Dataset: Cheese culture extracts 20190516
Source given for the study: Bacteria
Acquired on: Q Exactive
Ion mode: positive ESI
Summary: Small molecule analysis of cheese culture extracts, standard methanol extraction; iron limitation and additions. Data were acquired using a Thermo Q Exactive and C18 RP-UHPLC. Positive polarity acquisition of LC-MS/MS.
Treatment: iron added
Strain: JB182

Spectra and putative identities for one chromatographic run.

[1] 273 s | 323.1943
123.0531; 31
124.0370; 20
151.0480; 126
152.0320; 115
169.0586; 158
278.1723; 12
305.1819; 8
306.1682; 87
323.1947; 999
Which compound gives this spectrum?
Tentative: Gln-C10:0 (C15H28N2O4, [M+Na]+), CCCCCCCCCC(=O)NC(CCC(N)=O)C(=O)O, or a close isomer.
Peaks:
323.1947 = C15H28N2NaO4+ (precursor)
169.0586 = C5H10N2NaO3+
152.0320 = C5H7NNaO3+
151.0480 = C5H8N2NaO2+
124.0370 = C4H7NNaO2+
123.0531 = C4H8N2NaO+

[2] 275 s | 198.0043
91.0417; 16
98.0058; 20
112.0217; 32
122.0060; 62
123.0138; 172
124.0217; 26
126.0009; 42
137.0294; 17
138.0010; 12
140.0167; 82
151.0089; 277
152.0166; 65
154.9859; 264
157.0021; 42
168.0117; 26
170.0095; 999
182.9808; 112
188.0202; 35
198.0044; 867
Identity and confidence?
Ion formula C8H8NOS2+; adduct and structure open.
Peaks:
198.0044 = C8H8NOS2+ (precursor)
182.9808 = C7H5NOS2+•
170.0095 = C7H8NS2+ (loss of CO)
154.9859 = C6H5NS2+•
152.0166 = C7H6NOS+ (loss of CH2S)
151.0089 = C7H5NOS+•
140.0167 = C6H6NOS+ (loss of C2H2S)
126.0009 = C5H4NOS+ (loss of C3H4S)
123.0138 = C6H5NS+•
122.0060 = C6H4NS+ (loss of C2H4OS)

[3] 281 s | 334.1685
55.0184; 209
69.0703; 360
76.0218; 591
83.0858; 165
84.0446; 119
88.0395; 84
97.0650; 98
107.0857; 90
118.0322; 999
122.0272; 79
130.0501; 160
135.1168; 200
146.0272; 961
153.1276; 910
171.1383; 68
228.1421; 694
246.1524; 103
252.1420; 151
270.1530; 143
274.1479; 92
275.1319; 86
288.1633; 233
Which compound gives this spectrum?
C15H28NO5S+; most likely C15H27NO5S as [M+H]+. No structure assigned. Class: Carboxylic acids and derivatives.
Chance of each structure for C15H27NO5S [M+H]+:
11% CCCCCCCC(CC(=O)O)SCC(NC(C)=O)C(=O)O (in silico)
4% CCCCCCCC(O)CC(=O)SCC(NC(C)=O)C(=O)O (in silico)
85% other
Peaks:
288.1633 = C14H26NO3S+ (loss of CH2O2)
275.1319 = C13H23O4S+ (loss of C2H5NO)
274.1479 = C13H24NO3S+ (loss of C2H4O2)
270.1530 = C14H24NO2S+ (loss of CH2O2 + H2O)
252.1420 = C14H22NOS+ (loss of CH6O4)
246.1524 = C12H24NO2S+ (loss of C3H4O3)
228.1421 = C12H22NOS+
171.1383 = C10H19O2+
153.1276 = C10H17O+
146.0272 = C5H8NO2S+
135.1168 = C10H15+
130.0501 = C5H8NO3+
122.0272 = C3H8NO2S+
118.0322 = C4H8NOS+
107.0857 = C8H11+
97.0650 = C6H9O+
88.0395 = C3H6NO2+
84.0446 = C4H6NO+
83.0858 = C6H11+
76.0218 = C2H6NS+
69.0703 = C5H9+
55.0184 = C3H3O+

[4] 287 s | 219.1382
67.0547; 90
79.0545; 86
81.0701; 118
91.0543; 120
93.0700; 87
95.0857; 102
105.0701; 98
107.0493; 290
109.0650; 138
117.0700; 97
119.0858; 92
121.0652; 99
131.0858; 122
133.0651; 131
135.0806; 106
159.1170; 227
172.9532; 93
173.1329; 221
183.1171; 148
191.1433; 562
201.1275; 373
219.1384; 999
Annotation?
Ion formula C14H19O2+; adduct and structure open.
Peaks:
219.1384 = C14H19O2+ (precursor)
201.1275 = C14H17O+ (loss of H2O)
191.1433 = C13H19O+ (loss of CO)
183.1171 = C14H15+ (loss of 2 H2O)
173.1329 = C13H17+ (loss of CH2O2)
159.1170 = C12H15+ (loss of C2H4O2)
135.0806 = C9H11O+ (loss of C5H8O)
133.0651 = C9H9O+ (loss of C5H10O)
131.0858 = C10H11+ (loss of C4H8O2)
121.0652 = C8H9O+ (loss of C6H10O)
119.0858 = C9H11+
117.0700 = C9H9+
109.0650 = C7H9O+
107.0493 = C7H7O+
105.0701 = C8H9+
95.0857 = C7H11+
93.0700 = C7H9+
91.0543 = C7H7+
81.0701 = C6H9+
79.0545 = C6H7+
67.0547 = C5H7+

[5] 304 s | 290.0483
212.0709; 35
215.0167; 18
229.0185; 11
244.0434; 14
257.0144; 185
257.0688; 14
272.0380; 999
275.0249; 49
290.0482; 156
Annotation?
C14H12NO4S+; most likely C14H11NO4S as [M+H]+. No structure assigned.
Peaks:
290.0482 = C14H12NO4S+ (precursor)
272.0380 = C14H10NO3S+ (loss of H2O)
257.0144 = C13H7NO3S+•

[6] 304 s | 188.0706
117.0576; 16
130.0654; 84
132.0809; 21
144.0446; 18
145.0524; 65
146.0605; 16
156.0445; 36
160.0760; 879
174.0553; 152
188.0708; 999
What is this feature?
Ion formula C11H10NO2+; adduct and structure open.
Peaks:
188.0708 = C11H10NO2+ (precursor)
174.0553 = C10H8NO2+ (loss of CH2)
160.0760 = C10H10NO+ (loss of CO)
156.0445 = C10H6NO+ (loss of CH4O)
130.0654 = C9H8N+ (loss of C2H2O2)

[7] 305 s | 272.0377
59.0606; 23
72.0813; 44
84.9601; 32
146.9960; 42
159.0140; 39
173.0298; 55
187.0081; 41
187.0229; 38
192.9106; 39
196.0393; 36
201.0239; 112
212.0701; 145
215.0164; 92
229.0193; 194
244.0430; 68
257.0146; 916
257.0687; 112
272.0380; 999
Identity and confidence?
Ion formula C14H10NO3S+; adduct and structure open.
Peaks:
272.0380 = C14H10NO3S+ (precursor)
257.0146 = C13H7NO3S+•
244.0430 = C13H10NO2S+ (loss of CO)
229.0193 = C12H7NO2S+•
215.0164 = C12H7O2S+ (loss of C2H3NO)
212.0701 = C13H10NO2+ (loss of COS)
201.0239 = C11H7NOS+•

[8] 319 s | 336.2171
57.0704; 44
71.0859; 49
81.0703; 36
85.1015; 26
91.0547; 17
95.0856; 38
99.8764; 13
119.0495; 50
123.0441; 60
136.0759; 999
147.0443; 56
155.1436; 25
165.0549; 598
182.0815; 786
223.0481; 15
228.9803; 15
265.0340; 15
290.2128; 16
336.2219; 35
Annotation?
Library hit: C10:0 N-Acyl Tyrosine; C19H29NO4; [M+H]+; c1cc(CC(NC(=O)CCCCCCCCC)C(=O)O)ccc1O. Class: Carboxylic acids and derivatives.
Peaks:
182.0815 = C9H12NO3+ (*NC(Cc1ccc(O)cc1)C(=O)O)
165.0549 = C9H9O3+ (*C(Cc1ccc(O)cc1)C(=O)O)
155.1436 = C10H19O+ (*C(=O)CCCCCCCCC)
147.0443 = C9H7O2+
136.0759 = C8H10NO+ tyrosine immonium
123.0441 = C7H7O2+
119.0495 = C8H7O+
95.0856 = C7H11+
91.0547 = C7H7+ benzyl/tropylium
85.1015 = C6H13+ (*CCCCCC)
81.0703 = C6H9+
71.0859 = C5H11+ (*CCCCC)
57.0704 = C4H9+ (*CCCC)

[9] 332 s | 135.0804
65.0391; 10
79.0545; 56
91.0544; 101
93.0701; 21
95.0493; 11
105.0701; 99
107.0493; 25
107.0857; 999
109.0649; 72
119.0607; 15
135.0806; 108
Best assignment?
Ion formula C9H11O+; adduct and structure open. Class: Benzene and substituted derivatives.
Peaks:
135.0806 = C9H11O+ (precursor)
109.0649 = C7H9O+ (loss of C2H2)
107.0857 = C8H11+ (loss of CO)
105.0701 = C8H9+ (loss of CH2O)
91.0544 = C7H7+ (loss of C2H4O)
79.0545 = C6H7+ (loss of C3H4O)

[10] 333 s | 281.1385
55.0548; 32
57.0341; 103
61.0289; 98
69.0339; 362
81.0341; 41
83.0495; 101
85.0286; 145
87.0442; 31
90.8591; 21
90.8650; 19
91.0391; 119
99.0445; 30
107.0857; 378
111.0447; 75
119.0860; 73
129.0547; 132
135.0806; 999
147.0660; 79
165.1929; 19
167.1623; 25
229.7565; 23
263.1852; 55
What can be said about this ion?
Ion formula C15H21O5+; adduct and structure open.
Chance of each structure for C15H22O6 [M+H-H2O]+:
27% Cc1ccc(C2OC(CO)C(O)C(C(O)CO)O2)cc1C
9% Cc1ccc(C2OCC(O)C(C(O)C(O)CO)O2)cc1C
7% Cc1ccc(C2OCC(O)C(C(O)C(O)CO)O2)c(C)c1
57% other
Peaks:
147.0660 = C6H11O4+
135.0806 = C9H11O+
129.0547 = C6H9O3+
119.0860 = C9H11+
111.0447 = C6H7O2+
107.0857 = C8H11+
91.0391 = C3H7O3+
85.0286 = C4H5O2+
83.0495 = C5H7O+
81.0341 = C5H5O+
69.0339 = C4H5O+
61.0289 = C2H5O2+
57.0341 = C3H5O+

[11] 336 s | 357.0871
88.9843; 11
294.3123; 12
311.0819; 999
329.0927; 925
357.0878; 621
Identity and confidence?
Ion formula C21H13N2O4+; adduct and structure open.
Peaks:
357.0878 = C21H13N2O4+ (precursor)
329.0927 = C20H13N2O3+ (loss of CO)
311.0819 = C20H11N2O2+ (loss of CH2O2)

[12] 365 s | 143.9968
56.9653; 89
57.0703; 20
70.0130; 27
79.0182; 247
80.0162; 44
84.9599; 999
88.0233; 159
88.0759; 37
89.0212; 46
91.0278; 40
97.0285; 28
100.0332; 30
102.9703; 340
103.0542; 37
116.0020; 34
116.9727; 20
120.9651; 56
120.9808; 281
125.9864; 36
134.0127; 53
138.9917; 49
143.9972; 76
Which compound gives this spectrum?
Unknown.

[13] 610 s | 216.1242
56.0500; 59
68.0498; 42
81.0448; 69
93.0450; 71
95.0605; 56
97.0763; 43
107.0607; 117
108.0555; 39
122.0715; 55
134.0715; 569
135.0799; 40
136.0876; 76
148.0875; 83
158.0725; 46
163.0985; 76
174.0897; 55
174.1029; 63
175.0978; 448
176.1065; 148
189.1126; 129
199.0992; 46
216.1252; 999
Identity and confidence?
Ion formula C11H14N5+; adduct and structure open.
Peaks:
216.1252 = C11H14N5+ (precursor)
176.1065 = C9H12N4+•
175.0978 = C9H11N4+ (loss of C2H3N)
174.1029 = C10H12N3+ (loss of CH2N2)
163.0985 = C8H11N4+ (loss of C3H3N)
148.0875 = C8H10N3+ (loss of C3H4N2)
136.0876 = C7H10N3+ (loss of C4H4N2)
134.0715 = C7H8N3+ (loss of C4H6N2)
122.0715 = C6H8N3+ (loss of C5H6N2)
108.0555 = C5H6N3+
107.0607 = C6H7N2+
97.0763 = C5H9N2+
95.0605 = C5H7N2+
93.0450 = C5H5N2+
81.0448 = C4H5N2+
68.0498 = C4H6N+
56.0500 = C3H6N+

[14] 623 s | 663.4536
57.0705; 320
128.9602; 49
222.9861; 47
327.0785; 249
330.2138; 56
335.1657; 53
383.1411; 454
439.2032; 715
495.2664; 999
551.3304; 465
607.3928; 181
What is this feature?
No annotation.

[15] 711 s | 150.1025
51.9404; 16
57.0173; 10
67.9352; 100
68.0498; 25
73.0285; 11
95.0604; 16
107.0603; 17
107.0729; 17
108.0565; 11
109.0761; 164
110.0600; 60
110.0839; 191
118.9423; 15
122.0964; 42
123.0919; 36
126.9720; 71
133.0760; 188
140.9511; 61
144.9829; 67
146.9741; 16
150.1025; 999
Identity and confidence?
Ion formula C8H12N3+; adduct and structure open.
Peaks:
150.1025 = C8H12N3+ (precursor)
133.0760 = C8H9N2+ (loss of NH3)
123.0919 = C7H11N2+ (loss of HCN)
109.0761 = C6H9N2+ (loss of C2H3N)
108.0565 = C5H6N3+ (loss of C3H6)
107.0603 = C6H7N2+ (loss of C2H5N)
95.0604 = C5H7N2+ (loss of C3H5N)
68.0498 = C4H6N+ (loss of C4H6N2)
